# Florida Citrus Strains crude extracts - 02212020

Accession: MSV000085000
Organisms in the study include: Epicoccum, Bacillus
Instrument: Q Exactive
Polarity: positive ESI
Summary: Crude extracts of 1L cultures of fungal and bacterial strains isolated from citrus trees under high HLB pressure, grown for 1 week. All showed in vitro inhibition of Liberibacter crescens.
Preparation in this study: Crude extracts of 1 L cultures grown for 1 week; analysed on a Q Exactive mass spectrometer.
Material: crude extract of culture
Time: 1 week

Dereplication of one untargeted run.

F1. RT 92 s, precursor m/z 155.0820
155.0819:1.00[C7H11N2O2+ (precursor)] 127.0873:0.29[C6H11N2O+ (loss of CO)] 99.0561:0.26[C4H7N2O+ (loss of C3H4O)] 110.0609:0.13[C6H8NO+ (loss of CH3NO)] 113.9644:0.06 112.0766:0.05[C6H10NO+ (loss of HNCO)] 137.1077:0.05 84.0453:0.05[C4H6NO+ (loss of C3H5NO)] 127.0509:0.04[C5H7N2O2+ (loss of C2H4)] 138.0555:0.04[C7H8NO2+ (loss of NH3)]
Result: The ion is C7H11N2O2+.

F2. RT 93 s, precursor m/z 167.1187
167.1185:1.00[C9H15N2O+ (precursor)] 152.0950:0.38[C8H12N2O+•] 84.9606:0.30 139.0871:0.18[C7H11N2O+ (loss of C2H4)] 102.9710:0.06 121.0848:0.03 139.1233:0.02[C8H15N2+ (loss of CO)] 120.9815:0.02 151.0871:0.02[C8H11N2O+ (loss of CH4)] 143.9974:0.02
Result: C9H15N2O+; most likely C9H14N2O as [M+H]+. No structure assigned.

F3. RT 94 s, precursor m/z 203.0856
155.0821:1.00[C7H11N2O2+ (loss of CH4S)] 102.0922:0.23[C5H12NO+ (loss of C3H3NOS)] 127.0872:0.13[C6H11N2O+ (loss of C2H4OS)] 99.0561:0.10[C4H7N2O+ (loss of C4H8OS)] 110.0608:0.06[C6H8NO+ (loss of C2H7NOS)] 127.0509:0.03 203.0829:0.03 144.0814:0.02
Result: The ion is C8H15N2O2S+.

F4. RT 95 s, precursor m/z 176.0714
176.0712:1.00[C10H10NO2+ (precursor)] 130.0657:0.78[C9H8N+ (loss of CH2O2)] 158.0606:0.54[C10H8NO+ (loss of H2O)] 148.0763:0.08[C9H10NO+ (loss of CO)] 118.0658:0.06[C8H8N+ (loss of C2H2O2)]
Result: C10H10NO2+; most likely C10H9NO2 as [M+H]+. No structure assigned.

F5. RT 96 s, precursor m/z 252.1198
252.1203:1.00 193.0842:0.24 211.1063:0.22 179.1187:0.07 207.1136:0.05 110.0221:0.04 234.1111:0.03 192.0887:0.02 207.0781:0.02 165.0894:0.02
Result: Not annotated.

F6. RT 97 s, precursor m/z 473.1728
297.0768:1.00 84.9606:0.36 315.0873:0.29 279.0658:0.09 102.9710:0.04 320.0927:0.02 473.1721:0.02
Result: Unknown.

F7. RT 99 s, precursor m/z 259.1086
231.1137:1.00[C13H15N2O2+ (loss of CO)] 259.1087:0.87[C14H15N2O3+ (precursor)] 162.0555:0.37[C9H8NO2+ (loss of C5H7NO)] 125.0716:0.31[C6H9N2O+ (loss of C8H6O2)] 134.0606:0.26[C8H8NO+ (loss of C6H7NO2)] 107.0499:0.12[C7H7O+ (loss of C7H8N2O2)] 137.0715:0.11[C7H9N2O+ (loss of C7H6O2)] 97.0769:0.07[C5H9N2+ (loss of C9H6O3)] 186.0921:0.05[C12H12NO+ (loss of C2H3NO2)] 146.0606:0.04[C9H8NO+ (loss of C5H7NO2)]
Result: The ion is C14H15N2O3+.

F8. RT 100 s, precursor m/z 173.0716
145.0766:1.00[C9H9N2+ (loss of CO)] 173.0715:0.60[C10H9N2O+ (precursor)] 130.0657:0.57[C9H8N+ (loss of HNCO)] 118.0658:0.26[C8H8N+ (loss of C2HNO)] 146.0605:0.21[C9H8NO+ (loss of HCN)] 131.0609:0.12[C8H7N2+ (loss of C2H2O)] 156.0449:0.06[C10H6NO+ (loss of NH3)]
Result: The ion is C10H9N2O+.

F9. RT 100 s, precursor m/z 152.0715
96.0816:1.00[C6H10N+ (loss of C2O2)] 152.0713:0.44[C8H10NO2+ (precursor)] 124.0763:0.16[C7H10NO+ (loss of CO)] 107.0499:0.11[C7H7O+ (loss of CH3NO)] 134.0606:0.08[C8H8NO+ (loss of H2O)] 106.0659:0.08[C7H8N+ (loss of CH2O2)] 108.0451:0.07[C6H6NO+ (loss of C2H4O)] 109.0655:0.07[C7H9O+ (loss of HNCO)] 94.0659:0.05[C6H8N+ (loss of C2H2O2)] 79.0551:0.04
Result: The ion is C8H10NO2+.

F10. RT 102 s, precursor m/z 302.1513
302.1510:1.00[C16H20N3O3+ (precursor)] 185.1080:0.31[C12H13N2+ (loss of C4H7NO3)] 175.0873:0.29[C10H11N2O+ (loss of C6H9NO2)] 147.0922:0.12[C9H11N2+ (loss of C7H9NO3)] 242.1297:0.10[C14H16N3O+ (loss of C2H4O2)] 261.1244:0.09[C14H17N2O3+ (loss of C2H3N)] 128.0712:0.07[C6H10NO2+ (loss of C10H10N2O)] 136.0763:0.06[C8H10NO+ (loss of C8H10N2O2)] 130.0657:0.04[C9H8N+ (loss of C7H12N2O3)] 257.1292:0.04[C15H17N2O2+ (loss of CH3NO)]
Result: The ion is C16H20N3O3+.

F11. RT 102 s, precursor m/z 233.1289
233.1285:1.00[C13H17N2O2+ (precursor)] 107.0499:0.45[C7H7O+ (loss of C6H10N2O)] 84.0817:0.38[C5H10N+ (loss of C8H7NO2)] 99.0561:0.35[C4H7N2O+ (loss of C9H10O)] 215.1182:0.32[C13H15N2O+ (loss of H2O)] 171.0923:0.14[C11H11N2+ (loss of C2H6O2)] 185.1079:0.14[C12H13N2+ (loss of CH4O2)] 127.0509:0.12[C5H7N2O2+ (loss of C8H10)] 108.0564:0.06 99.0927:0.04[C5H11N2+ (loss of C8H6O2)]
Result: Best ion formula, uncertain: C13H17N2O2+.

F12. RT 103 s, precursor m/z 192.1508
192.1508:1.00[C11H18N3+ (precursor)] 175.1236:0.47[C11H15N2+ (loss of NH3)] 109.0768:0.18[C6H9N2+ (loss of C5H9N)] 84.0817:0.16[C5H10N+ (loss of C6H8N2)] 132.0813:0.14[C9H10N+ (loss of C2H8N2)] 123.0923:0.07[C7H11N2+ (loss of C4H7N)] 147.0923:0.05[C9H11N2+ (loss of C2H7N)] 163.1236:0.04[C10H15N2+ (loss of CH3N)] 105.0706:0.02[C8H9+ (loss of C3H9N3)] 146.0845:0.02
Result: C11H18N3+; most likely C11H17N3 as [M+H]+. No structure assigned.

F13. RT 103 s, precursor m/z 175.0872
157.0766:1.00[C10H9N2+ (loss of H2O)] 118.0658:0.69[C8H8N+ (loss of C2H3NO)] 130.0657:0.40[C9H8N+ (loss of CH3NO)] 158.0605:0.33[C10H8NO+ (loss of NH3)] 175.0870:0.26[C10H11N2O+ (precursor)] 156.0687:0.02
Result: The ion is C10H11N2O+.

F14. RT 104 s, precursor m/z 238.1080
192.1026:1.00[C11H14NO2+ (loss of CH2O2)] 132.0813:0.44[C9H10N+ (loss of C3H6O4)] 135.0810:0.04 178.0869:0.04 105.0706:0.03
Result: C12H16NO4+; most likely C12H15NO4 as [M+H]+. No structure assigned. Likely class: Carboxylic acids and derivatives.
Chance of each structure for C12H15NO4 [M+H]+: 2-(2-carboxyethylamino)-3-phenylpropanoic acid, O=C(O)CCNC(Cc1ccccc1)C(=O)O (in silico), p=22%; not listed, p=78%

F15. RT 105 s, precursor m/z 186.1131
109.0655:1.00[C7H9O+ (loss of C2H7NO2)] 151.0759:0.32[C9H11O2+ (loss of H2O + NH3)] 81.0707:0.19[C6H9+ (loss of C3H7NO3)] 127.0759:0.17[C7H11O2+ (loss of C2H5NO)] 169.0864:0.13[C9H13O3+ (loss of NH3)] 186.1132:0.12[C9H16NO3+ (precursor)] 99.0448:0.09 123.0810:0.09[C8H11O+ (loss of CH5NO2)] 168.1025:0.09[C9H14NO2+ (loss of H2O)] 139.0758:0.07
Result: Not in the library, but it fragments like a known compound (NCC1(CC(=O)O)CC2CCCC21) offset by +1.9793 = +O -CH2. 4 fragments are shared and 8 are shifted. Formula C9H15NO3, [M+H]+. Treat the relationship as a lead only.

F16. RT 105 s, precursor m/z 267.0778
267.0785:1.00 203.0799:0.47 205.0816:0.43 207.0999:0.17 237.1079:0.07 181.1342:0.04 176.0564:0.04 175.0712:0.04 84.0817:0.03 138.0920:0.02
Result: Not annotated.

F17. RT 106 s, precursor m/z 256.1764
89.0605:1.00[C4H9O2+ (loss of C6H17NO4)] 239.1497:0.73[C10H23O6+ (loss of NH3)] 133.0865:0.68[C6H13O3+ (loss of C4H13NO3)] 177.1128:0.10[C8H17O4+ (loss of C2H9NO2)] 151.0970:0.06[C6H15O4+ (loss of C4H11NO2)] 195.1234:0.05[C8H19O5+ (loss of C2H7NO)] 196.0952:0.03
Result: [M+NH4]+ of C10H22O6: pentaethylene glycol, OCCOCCOCCOCCOCCO.
Chance of each structure for C10H22O6 [M+NH4]+: pentaethylene glycol, OCCOCCOCCOCCOCCO, p=91%; not listed, p=9%

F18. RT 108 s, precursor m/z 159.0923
159.0923:1.00[C10H11N2+ (precursor)] 132.0814:0.60[C9H10N+ (loss of HCN)] 130.0658:0.12[C9H8N+ (loss of CH3N)] 114.0921:0.10 142.0657:0.08[C10H8N+ (loss of NH3)] 86.0689:0.05 85.0657:0.04 85.0849:0.04 117.0581:0.04 99.0639:0.03
Result: The ion is C10H11N2+.

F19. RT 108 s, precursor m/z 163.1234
163.1236:1.00[C10H15N2+ (precursor)] 146.0970:0.13[C10H12N+ (loss of NH3)] 94.0296:0.03 122.0971:0.03[C8H12N+ (loss of C2H3N)] 103.0762:0.02 85.0658:0.02 95.0500:0.02 145.0764:0.02 131.0734:0.01[C9H9N+•] 135.0921:0.01[C8H11N2+ (loss of C2H4)]
Result: C10H15N2+; most likely C10H14N2 as [M+H]+. No structure assigned.
Chance of each structure for C10H14N2 [M+H]+: Anabasine, c1cncc(C2CCCCN2)c1, p=16%; not listed, p=84%

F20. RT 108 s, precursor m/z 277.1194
277.1196:1.00[C14H17N2O4+ (precursor)] 152.0713:0.85[C8H10NO2+ (loss of C6H7NO2)] 231.1137:0.46[C13H15N2O2+ (loss of CH2O2)] 136.0763:0.45[C8H10NO+ (loss of C6H7NO3)] 155.0823:0.18[C7H11N2O2+ (loss of C7H6O2)] 118.0871:0.17[C5H12NO2+ (loss of C9H5NO2)] 259.1098:0.16[C14H15N2O3+ (loss of H2O)] 123.0448:0.12[C7H7O2+ (loss of C7H10N2O2)] 98.0609:0.11[C5H8NO+ (loss of C9H9NO3)] 107.0500:0.10[C7H7O+ (loss of C7H10N2O3)]
Result: The ion is C14H17N2O4+.

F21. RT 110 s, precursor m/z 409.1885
188.0713:1.00[C11H10NO2+] 205.0979:0.27[C11H13N2O2+] 146.0606:0.21[C9H8NO+] 144.0813:0.03 159.0923:0.03 118.0657:0.02
Result: The ion is C22H25N4O4+.
Chance of each structure for C11H12N2O2 [2M+H]+: Tryptophan, NC(Cc1c[nH]c2ccccc12)C(=O)O, p=30%; not listed, p=70%

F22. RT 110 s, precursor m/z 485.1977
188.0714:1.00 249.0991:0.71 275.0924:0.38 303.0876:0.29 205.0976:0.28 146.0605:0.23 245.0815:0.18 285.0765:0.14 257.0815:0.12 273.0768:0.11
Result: Unknown.

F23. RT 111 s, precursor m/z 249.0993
249.0991:1.00[C11H13N4O3+ (precursor)] 152.0460:0.58[C6H6N3O2+ (loss of C5H7NO)] 221.1042:0.57[C10H13N4O2+ (loss of CO)] 178.0982:0.27[C9H12N3O+ (loss of C2HNO2)] 124.0512:0.20[C5H6N3O+ (loss of C6H7NO2)] 204.0776:0.17[C10H10N3O2+ (loss of CH3NO)] 109.0404:0.17[C5H5N2O+ (loss of C6H8N2O2)] 232.0725:0.15[C11H10N3O3+ (loss of NH3)] 113.0353:0.14[C4H5N2O2+ (loss of C7H8N2O)] 221.1386:0.14
Result: The ion is C11H13N4O3+.

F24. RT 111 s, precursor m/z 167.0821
125.0715:1.00[C6H9N2O+ (loss of C2H2O)] 83.0612:0.45[C4H7N2+ (loss of C4H4O2)] 84.0452:0.29[C4H6NO+ (loss of C4H5NO)] 167.0819:0.09[C8H11N2O2+ (precursor)] 139.0870:0.05[C7H11N2O+ (loss of CO)] 137.1077:0.04 149.1078:0.04 108.0531:0.03 84.9605:0.03 124.0526:0.02
Result: The ion is C8H11N2O2+.
Chance of each structure for C8H10N2O2 [M+H]+: N-(5-acetyl-1H-pyrrol-3-yl)acetamide, CC(=O)Nc1c[nH]c(C(C)=O)c1, p=8%; 1-(4-acetylpyrazin-1-yl)ethanone, CC(=O)N1C=CN(C(C)=O)C=C1, p=7%; not listed, p=85%

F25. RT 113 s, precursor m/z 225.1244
86.0973:1.00[C5H12N+ (loss of C6H5NO3)] 197.1292:0.72[C10H17N2O2+ (loss of CO)] 84.0453:0.69[C4H6NO+ (loss of C7H11NO2)] 129.0665:0.51[C5H9N2O2+ (loss of C6H8O)] 225.1252:0.32[C11H17N2O3+ (precursor)] 169.1342:0.08[C9H17N2O+ (loss of C2O2)] 100.0765:0.07[C5H10NO+ (loss of C6H7NO2)] 179.1185:0.04[C10H15N2O+ (loss of CH2O2)] 207.1142:0.03 141.0666:0.02
Result: The ion is C11H17N2O3+.

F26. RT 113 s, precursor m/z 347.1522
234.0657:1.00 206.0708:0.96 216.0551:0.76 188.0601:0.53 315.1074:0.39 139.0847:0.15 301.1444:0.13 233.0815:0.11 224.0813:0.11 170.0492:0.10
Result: No confident match or formula.

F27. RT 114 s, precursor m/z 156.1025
156.1025:1.00[C8H14NO2+ (precursor)] 138.0918:0.17[C8H12NO+ (loss of H2O)] 139.0759:0.13[C8H11O2+ (loss of NH3)] 128.0909:0.05 110.0972:0.04[C7H12N+ (loss of CH2O2)] 111.0811:0.04[C7H11O+ (loss of CH3NO)] 93.0707:0.03[C7H9+ (loss of CH5NO2)] 95.0863:0.03[C7H11+ (loss of CH3NO2)] 85.0656:0.02[C5H9O+ (loss of C3H5NO)] 97.0292:0.02[C5H5O2+ (loss of C3H9N)]
Result: C8H14NO2+; most likely C8H13NO2 as [M+H]+. No structure assigned.

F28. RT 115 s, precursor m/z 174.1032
174.1031:1.00[C10H12N3+ (precursor)] 130.0657:0.47[C9H8N+ (loss of CH4N2)] 157.0766:0.21[C10H9N2+ (loss of NH3)] 118.0658:0.02 102.0921:0.02 146.0606:0.01
Result: C10H12N3+; most likely C10H11N3 as [M+H]+. No structure assigned.

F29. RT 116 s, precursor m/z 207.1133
207.1129:1.00[C11H15N2O2+ (precursor)] 120.0815:0.66[C8H10N+ (loss of C3H5NO2)] 179.1186:0.37[C10H15N2O+ (loss of CO)] 107.0499:0.23[C7H7O+ (loss of C4H8N2O)] 136.0763:0.22[C8H10NO+ (loss of C3H5NO)] 162.0921:0.20[C10H12NO+ (loss of CH3NO)] 101.0354:0.18[C3H5N2O2+ (loss of C8H10)] 189.1311:0.16 144.0814:0.15[C10H10N+ (loss of CH5NO2)] 92.0715:0.13[C3H10NO2+ (loss of C8H5N)]
Result: The ion is C11H15N2O2+. May be an in-source fragment.

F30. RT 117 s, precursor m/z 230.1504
99.0561:1.00[C4H7N2O+ (loss of C6H13NO2)] 213.1243:0.92[C10H17N2O3+ (loss of NH3)] 132.1025:0.71[C6H14NO2+ (loss of C4H6N2O)] 212.1068:0.29 82.0296:0.26[C4H4NO+ (loss of C6H16N2O2)] 114.0921:0.11[C6H12NO+ (loss of C4H8N2O2)] 182.1015:0.11 144.1025:0.10[C7H14NO2+ (loss of C3H6N2O)] 215.1053:0.07 171.1137:0.06[C8H15N2O2+ (loss of C2H5NO)]
Result: Best ion formula, uncertain: C10H20N3O3+.

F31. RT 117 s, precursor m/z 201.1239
101.0605:1.00[C5H9O2+ (loss of C4H8N2O)] 86.0973:0.63[C5H12N+ (loss of C4H5NO3)] 141.0663:0.62[C6H9N2O2+ (loss of C3H8O)] 173.1291:0.46[C8H17N2O2+ (loss of CO)] 201.1237:0.44[C9H17N2O3+ (precursor)] 118.0869:0.18[C5H12NO2+ (loss of C4H5NO)] 86.0609:0.16[C4H8NO+ (loss of C5H9NO2)] 128.1076:0.14[C7H14NO+ (loss of C2H3NO2)] 183.1134:0.11[C9H15N2O2+ (loss of H2O)] 87.0561:0.10[C3H7N2O+ (loss of C6H10O2)]
Result: Best ion formula, uncertain: C9H17N2O3+. Another ion of the same compound would help confirm this.

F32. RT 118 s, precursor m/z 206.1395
92.0715:1.00[C3H10NO2+ (loss of C6H10O2)] 188.1288:0.90[C9H18NO3+ (loss of H2O)] 206.1403:0.34[C9H20NO4+ (precursor)] 189.0749:0.09 126.0920:0.05[C7H12NO+ (loss of C2H8O3)] 147.0643:0.05 170.1182:0.05[C9H16NO2+ (loss of 2 H2O)] 102.0557:0.02 146.0606:0.02
Result: C9H20NO4+; most likely C9H19NO4 as [M+H]+. No structure assigned.

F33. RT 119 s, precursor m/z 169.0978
113.1080:1.00[C6H13N2+ (loss of C2O2)] 141.1027:1.00[C7H13N2O+ (loss of CO)] 99.0561:0.31[C4H7N2O+ (loss of C4H6O)] 169.0976:0.29[C8H13N2O2+ (precursor)] 82.0660:0.09[C5H8N+ (loss of C3H5NO2)] 96.0816:0.06[C6H10N+ (loss of C2H3NO2)] 83.0224:0.06 124.0762:0.03 137.1078:0.03 86.0972:0.03
Result: The ion is C8H13N2O2+.

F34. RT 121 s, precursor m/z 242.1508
225.1243:1.00[C11H17N2O3+ (loss of NH3)] 197.1293:0.98[C10H17N2O2+ (loss of CH3NO)] 86.0973:0.89[C5H12N+ (loss of C6H8N2O3)] 84.0453:0.32[C4H6NO+ (loss of C7H14N2O2)] 129.0665:0.14[C5H9N2O2+ (loss of C6H11NO)] 141.0664:0.12[C6H9N2O2+ (loss of C5H11NO)] 242.1512:0.12[C11H20N3O3+ (precursor)] 113.0718:0.03 83.0613:0.02 152.1076:0.02
Result: The ion is C11H20N3O3+.

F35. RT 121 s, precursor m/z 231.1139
120.0815:1.00[C8H10N+ (loss of C5H5NO2)] 231.1135:0.83[C13H15N2O2+ (precursor)] 186.0921:0.39[C12H12NO+ (loss of CH3NO)] 84.0453:0.31[C4H6NO+ (loss of C9H9NO)] 125.0716:0.20[C6H9N2O+ (loss of C7H6O)] 203.1186:0.13[C12H15N2O+ (loss of CO)] 107.0500:0.07[C7H7O+ (loss of C6H8N2O)] 181.0977:0.04 81.0344:0.03 91.0551:0.03
Result: The ion is C13H15N2O2+.

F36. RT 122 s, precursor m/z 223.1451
109.0767:1.00[C6H9N2+ (loss of C6H10O2)] 223.1447:0.64[C12H19N2O2+ (precursor)] 110.0607:0.15[C6H8NO+ (loss of C6H11NO)] 119.0610:0.15[C7H7N2+ (loss of C5H12O2)] 205.0977:0.09 205.1340:0.06[C12H17N2O+ (loss of H2O)] 177.1025:0.04[C10H13N2O+ (loss of C2H6O)]
Result: The ion is C12H19N2O2+.

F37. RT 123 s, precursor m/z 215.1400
169.1341:1.00[C9H17N2O+ (loss of CH2O2)] 197.1290:0.59[C10H17N2O2+ (loss of H2O)] 141.1027:0.55[C7H13N2O+ (loss of C3H6O2)] 215.1395:0.39[C10H19N2O3+ (precursor)] 86.0973:0.33[C5H12N+ (loss of C5H7NO3)] 128.0712:0.21[C6H10NO2+ (loss of C4H9NO)] 141.1391:0.19[C8H17N2+ (loss of C2H2O3)] 100.0765:0.14[C5H10NO+ (loss of C5H9NO2)] 126.1283:0.13[C8H16N+ (loss of C2H3NO3)] 130.0869:0.09[C6H12NO2+ (loss of C4H7NO)]
Result: C10H19N2O3+; most likely C10H18N2O3 as [M+H]+. No structure assigned.
Chance of each structure for C10H18N2O3 [M+H]+: CC(C)CC1NC(=O)C(C(C)O)NC1=O, p=18%; 3-butan-2-yl-6-(1-hydroxyethyl)piperazine-2,5-dione, CCC(C)C1NC(=O)C(C(C)O)NC1=O (in silico), p=10%; CC(C)CC1NC(C(C)C(=O)O)NC1=O, p=3%; not listed, p=69%

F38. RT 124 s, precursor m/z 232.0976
232.0975:1.00[C13H14NO3+ (precursor)] 186.0921:0.79[C12H12NO+ (loss of CH2O2)] 159.0811:0.20[C11H11O+ (loss of C2H3NO2)] 158.0607:0.12[C10H8NO+ (loss of C3H6O2)] 126.0668:0.09 204.1029:0.04[C12H14NO2+ (loss of CO)] 145.0654:0.04[C10H9O+ (loss of C3H5NO2)] 107.0499:0.04[C7H7O+ (loss of C6H7NO2)] 169.0654:0.04[C12H9O+ (loss of CH5NO2)] 131.0860:0.03
Result: The ion is C13H14NO3+.
